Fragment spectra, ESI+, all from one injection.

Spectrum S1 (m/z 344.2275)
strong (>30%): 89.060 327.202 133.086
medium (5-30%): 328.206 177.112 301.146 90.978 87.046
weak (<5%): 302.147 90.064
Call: C14H30O8, seen as [M+NH4]+; assigned to heptaethylene glycol, OCCOCCOCCOCCOCCOCCOCCO. Class: Organooxygen compounds. RT 29 s.
Chance of each structure for C14H30O8 [M+NH4]+: heptaethylene glycol, OCCOCCOCCOCCOCCOCCOCCO: 0.95; something else: 0.05

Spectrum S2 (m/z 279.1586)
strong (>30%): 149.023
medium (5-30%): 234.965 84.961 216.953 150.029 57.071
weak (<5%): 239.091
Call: Main product ions: 149.023 C8H5O3+, 57.071 C4H9+. Likely formula C16H22O4 ([M+H]+, ion C16H23O4+). RT 35 s.
Chance of each structure for C16H22O4 [M+H]+: Dibutyl phthalate, CCCCOC(=O)c1ccccc1C(=O)OCCCC: 0.30; Diisobutyl phthalate, CC(C)COC(=O)c1ccccc1C(=O)OCC(C)C: 0.15; MEHP, CCCCC(CC)COC(=O)c1ccccc1C(=O)O: 0.03; something else: 0.52

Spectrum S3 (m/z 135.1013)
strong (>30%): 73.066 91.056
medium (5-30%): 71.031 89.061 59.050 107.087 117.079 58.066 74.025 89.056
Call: Assigned ions: 89.061 C4H9O2+, 73.066 C4H9O+. Likely formula C6H14O3 ([M+H]+, ion C6H15O3+). RT 47 s.
Chance of each structure for C6H14O3 [M+H]+: 2-(2-Ethoxyethoxy)ethanol, CCOCCOCCO: 0.34; Diglyme, COCCOCCOC: 0.06; something else: 0.60

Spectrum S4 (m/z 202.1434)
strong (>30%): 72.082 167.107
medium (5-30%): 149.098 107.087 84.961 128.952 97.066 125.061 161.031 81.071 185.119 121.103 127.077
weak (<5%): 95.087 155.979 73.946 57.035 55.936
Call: Peaks explained: 167.107 C10H15O2+, 149.098 C10H13O+, 107.087 C8H11+. Composition C10H20NO3+; not identified further. RT 50 s.

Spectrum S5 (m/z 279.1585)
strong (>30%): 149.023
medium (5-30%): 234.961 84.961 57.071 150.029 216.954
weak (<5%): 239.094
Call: Assigned ions: 149.023 C8H5O3+, 57.071 C4H9+. Likely formula C16H22O4 ([M+H]+, ion C16H23O4+). RT 57 s.
Chance of each structure for C16H22O4 [M+H]+: Dibutyl phthalate, CCCCOC(=O)c1ccccc1C(=O)OCCCC: 0.30; Diisobutyl phthalate, CC(C)COC(=O)c1ccccc1C(=O)OCC(C)C: 0.15; MEHP, CCCCC(CC)COC(=O)c1ccccc1C(=O)O: 0.03; something else: 0.52

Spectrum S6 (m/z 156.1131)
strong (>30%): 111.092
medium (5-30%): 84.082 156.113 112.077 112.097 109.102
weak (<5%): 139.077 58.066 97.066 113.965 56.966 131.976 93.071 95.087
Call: Peaks explained: 112.077 C6H10NO+, 111.092 C6H11N2+, 84.082 C5H10N+, 58.066 C3H8N+. Likely formula C7H13N3O ([M+H]+, ion C7H14N3O+). Class: Carboxylic acids and derivatives. RT 66 s.

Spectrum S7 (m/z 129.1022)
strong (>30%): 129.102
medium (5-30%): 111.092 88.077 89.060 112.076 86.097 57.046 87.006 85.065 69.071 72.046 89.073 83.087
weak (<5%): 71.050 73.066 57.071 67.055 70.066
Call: Composition C6H13N2O+; not identified further. RT 66 s.

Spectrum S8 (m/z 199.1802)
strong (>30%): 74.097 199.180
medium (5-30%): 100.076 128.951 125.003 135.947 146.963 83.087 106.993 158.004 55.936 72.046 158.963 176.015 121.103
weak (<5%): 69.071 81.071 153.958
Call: Likely formula C11H22N2O ([M+H]+, ion C11H23N2O+). RT 75 s.
Chance of each structure for C11H22N2O [M+H]+: 3-cyclohexyl-1,1-diethylurea, CCN(CC)C(=O)NC1CCCCC1: 0.36; something else: 0.64

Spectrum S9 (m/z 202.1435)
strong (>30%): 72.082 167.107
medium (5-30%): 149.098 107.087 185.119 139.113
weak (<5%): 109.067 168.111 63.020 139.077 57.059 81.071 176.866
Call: Fragments: 167.107 C10H15O2+, 149.098 C10H13O+. Composition C10H20NO3+; not identified further. RT 98 s.

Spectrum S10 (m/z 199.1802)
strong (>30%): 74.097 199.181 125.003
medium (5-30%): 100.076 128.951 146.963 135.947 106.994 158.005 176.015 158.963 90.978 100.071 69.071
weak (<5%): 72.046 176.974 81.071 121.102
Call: Likely formula C11H22N2O ([M+H]+, ion C11H23N2O+). Class: Organic carbonic acids and derivatives. RT 106 s.
Chance of each structure for C11H22N2O [M+H]+: 3-cyclohexyl-1,1-diethylurea, CCN(CC)C(=O)NC1CCCCC1: 0.45; something else: 0.55

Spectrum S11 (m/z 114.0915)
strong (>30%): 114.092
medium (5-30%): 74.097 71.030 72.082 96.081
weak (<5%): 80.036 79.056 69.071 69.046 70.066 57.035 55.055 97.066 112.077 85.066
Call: Likely formula C6H11NO ([M+H]+, ion C6H12NO+). RT 266 s.
Chance of each structure for C6H11NO [M+H]+: Caprolactam, OC1=NCCCCC1: 0.39; azepan-4-one, O=C1CCCNCC1: 0.03; 2-Acetylpyrrolidine, CC(=O)C1CCCN1: 0.03; something else: 0.55

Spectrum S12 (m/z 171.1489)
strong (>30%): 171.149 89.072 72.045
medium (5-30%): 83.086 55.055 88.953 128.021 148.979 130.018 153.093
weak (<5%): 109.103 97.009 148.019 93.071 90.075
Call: Assigned ions: 89.072 C3H9N2O+, 83.086 C6H11+, 72.045 C3H6NO+. Likely formula C9H18N2O ([M+H]+, ion C9H19N2O+). RT 269 s.
Chance of each structure for C9H18N2O [M+H]+: 3-Cyclohexyl-1,1-dimethylurea, CN(C)C(=O)NC1CCCCC1: 0.49; something else: 0.51

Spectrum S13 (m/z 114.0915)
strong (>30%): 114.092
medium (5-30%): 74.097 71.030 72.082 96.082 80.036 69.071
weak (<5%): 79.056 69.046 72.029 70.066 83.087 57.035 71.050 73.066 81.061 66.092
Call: Likely formula C6H11NO ([M+H]+, ion C6H12NO+). RT 287 s.
Chance of each structure for C6H11NO [M+H]+: Caprolactam, OC1=NCCCCC1: 0.39; azepan-4-one, O=C1CCCNCC1: 0.03; 2-Acetylpyrrolidine, CC(=O)C1CCCN1: 0.03; something else: 0.55

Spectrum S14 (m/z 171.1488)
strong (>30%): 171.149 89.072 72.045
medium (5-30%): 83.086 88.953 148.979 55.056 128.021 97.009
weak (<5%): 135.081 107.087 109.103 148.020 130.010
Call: Likely formula C9H18N2O ([M+H]+, ion C9H19N2O+). RT 353 s.
Chance of each structure for C9H18N2O [M+H]+: 3-Cyclohexyl-1,1-dimethylurea, CN(C)C(=O)NC1CCCCC1: 0.49; something else: 0.51

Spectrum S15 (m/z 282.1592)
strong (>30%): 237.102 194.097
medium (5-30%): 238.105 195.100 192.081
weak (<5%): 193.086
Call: Likely formula C17H19N3O ([M+H]+, ion C17H20N3O+). RT 453 s.
Chance of each structure for C17H19N3O [M+H]+: CN(C)C1Cc2ccccc2N(C(N)=O)c2ccccc21 (in silico): 0.14; something else: 0.86

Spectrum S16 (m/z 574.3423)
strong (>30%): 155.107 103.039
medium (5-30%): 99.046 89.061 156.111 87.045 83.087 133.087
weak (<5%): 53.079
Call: Fragments: 155.107 C9H15O2+, 103.039 C4H7O3+, 99.046 C5H7O2+. Likely formula C25H48O13 ([M+NH4]+, ion C25H52NO13+). RT 463 s.

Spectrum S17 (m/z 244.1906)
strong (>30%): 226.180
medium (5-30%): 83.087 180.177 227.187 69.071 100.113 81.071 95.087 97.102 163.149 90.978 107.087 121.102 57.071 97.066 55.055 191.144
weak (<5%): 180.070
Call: Likely formula C13H25NO3 ([M+H]+, ion C13H26NO3+). RT 488 s.
Chance of each structure for C13H25NO3 [M+H]+: 13-amino-13-oxotridecanoic acid, NC(=O)CCCCCCCCCCCC(=O)O (in silico): 0.21; something else: 0.79

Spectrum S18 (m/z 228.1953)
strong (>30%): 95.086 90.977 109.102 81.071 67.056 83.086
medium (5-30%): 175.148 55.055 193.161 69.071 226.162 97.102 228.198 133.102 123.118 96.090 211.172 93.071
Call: Composition C13H26NO2+; not identified further. RT 581 s.

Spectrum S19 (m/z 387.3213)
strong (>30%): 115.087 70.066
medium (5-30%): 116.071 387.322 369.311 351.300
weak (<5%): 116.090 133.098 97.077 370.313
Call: Level 3: C21H42N2O4 | [M+H]+ | 3-hydroxyhexadecanoyl ornithine or isomer | CCCCCCCCCCCCCC(O)CC(=O)NC(CCCN)C(=O)O Chain, branch and double-bond positions are not determined. RT 685 s.

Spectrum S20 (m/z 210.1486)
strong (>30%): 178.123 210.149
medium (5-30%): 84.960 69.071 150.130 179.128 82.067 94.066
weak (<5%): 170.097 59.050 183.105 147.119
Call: Peaks explained: 178.123 C11H16NO+, 150.130 C10H16N+, 69.071 C5H9+. Likely formula C12H19NO2 ([M+H]+, ion C12H20NO2+). RT 686 s.

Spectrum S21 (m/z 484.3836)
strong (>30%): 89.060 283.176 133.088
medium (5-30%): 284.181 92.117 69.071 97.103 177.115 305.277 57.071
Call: Likely formula C24H50O8 ([M+NH4]+, ion C24H54NO8+). RT 686 s.
Chance of each structure for C24H50O8 [M+NH4]+: OCCCCCCCCCCCCOCCOCCOCCOCCOCCOCCO: 0.26; CCCCCCCCCCC(O)COCCOCCOCCOCCOCCOCCO: 0.06; something else: 0.68

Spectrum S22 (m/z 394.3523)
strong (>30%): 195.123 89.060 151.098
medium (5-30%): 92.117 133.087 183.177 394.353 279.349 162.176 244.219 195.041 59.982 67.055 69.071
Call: Assigned ions: 195.123 C8H19O5+, 151.098 C6H15O4+, 67.055 C5H7+. Likely formula C21H44O5 ([M+NH4]+, ion C21H48NO5+). Class: Organooxygen compounds. RT 688 s.
Chance of each structure for C21H44O5 [M+NH4]+: 2-[2-[2-(2-tridecoxyethoxy)ethoxy]ethoxy]ethanol, CCCCCCCCCCCCCOCCOCCOCCOCCO: 0.16; CCCCCCCCCCCC(C)OCCOCCOCCOCCO (in silico): 0.03; something else: 0.81

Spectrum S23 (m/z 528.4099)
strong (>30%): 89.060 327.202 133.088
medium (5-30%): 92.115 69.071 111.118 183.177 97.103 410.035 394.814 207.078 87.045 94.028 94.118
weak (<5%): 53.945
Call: Peaks explained: 327.202 C14H31O8+, 133.088 C6H13O3+, 89.060 C4H9O2+. Likely formula C26H54O9 ([M+NH4]+, ion C26H58NO9+). RT 689 s.
Chance of each structure for C26H54O9 [M+NH4]+: CCCCCCCCCCC(O)COCCOCCOCCOCCOCCOCCOCCO: 0.15; OCCCCCCCCCCCCOCCOCCOCCOCCOCCOCCOCCO (in silico): 0.05; CCCCCCCCCCCC(O)OCCOCCOCCOCCOCCOCCOCCO (in silico): 0.03; something else: 0.77

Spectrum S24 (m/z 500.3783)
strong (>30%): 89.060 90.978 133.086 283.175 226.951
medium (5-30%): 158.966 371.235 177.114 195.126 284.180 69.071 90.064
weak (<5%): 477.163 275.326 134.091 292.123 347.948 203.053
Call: Likely formula C24H50O9 ([M+NH4]+, ion C24H54NO9+). Class: Organooxygen compounds. RT 694 s.

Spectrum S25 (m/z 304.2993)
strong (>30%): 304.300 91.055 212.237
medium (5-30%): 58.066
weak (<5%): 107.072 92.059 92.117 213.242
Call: [M]+ of C21H38N: Benzododecinium, CCCCCCCCCCCC[N+](C)(C)Cc1ccccc1, or an isomer much like it. RT 695 s.
Chance of each structure for C21H38N [M]+: Benzododecinium, CCCCCCCCCCCC[N+](C)(C)Cc1ccccc1: 0.96; something else: 0.04

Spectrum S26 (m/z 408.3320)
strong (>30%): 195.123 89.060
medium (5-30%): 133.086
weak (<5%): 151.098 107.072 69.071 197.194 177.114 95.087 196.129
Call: Likely formula C21H42O6 ([M+NH4]+, ion C21H46NO6+). RT 695 s.

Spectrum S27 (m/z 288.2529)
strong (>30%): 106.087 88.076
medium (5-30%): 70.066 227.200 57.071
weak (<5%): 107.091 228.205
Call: [M+H]+, C16H33NO3, CCCCCCCCCCCC(=O)N(CCO)CCO, Lauryl diethanolamide [level 2] Branching and double-bond position are not determined by this spectrum. RT 696 s.

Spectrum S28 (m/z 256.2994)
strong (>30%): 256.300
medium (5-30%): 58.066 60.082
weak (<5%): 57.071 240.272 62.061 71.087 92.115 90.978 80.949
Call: [M]+ of C17H38N: Trimethyltetradecylammonium, CCCCCCCCCCCCCC[N+](C)(C)C, or an isomer much like it. RT 697 s.
Chance of each structure for C17H38N [M]+: Trimethyltetradecylammonium, CCCCCCCCCCCCCC[N+](C)(C)C: 0.90; something else: 0.10

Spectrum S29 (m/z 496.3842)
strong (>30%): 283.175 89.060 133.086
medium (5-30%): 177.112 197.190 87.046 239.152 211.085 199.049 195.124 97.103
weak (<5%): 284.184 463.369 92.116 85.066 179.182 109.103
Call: Likely formula C25H50O8 ([M+NH4]+, ion C25H54NO8+). RT 697 s.

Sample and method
Study organism: Law enforcement seizures, Powder
Study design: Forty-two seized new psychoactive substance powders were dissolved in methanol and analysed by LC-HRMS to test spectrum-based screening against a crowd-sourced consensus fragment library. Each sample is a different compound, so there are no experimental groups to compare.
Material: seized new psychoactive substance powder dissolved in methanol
Extract: methanol
Project: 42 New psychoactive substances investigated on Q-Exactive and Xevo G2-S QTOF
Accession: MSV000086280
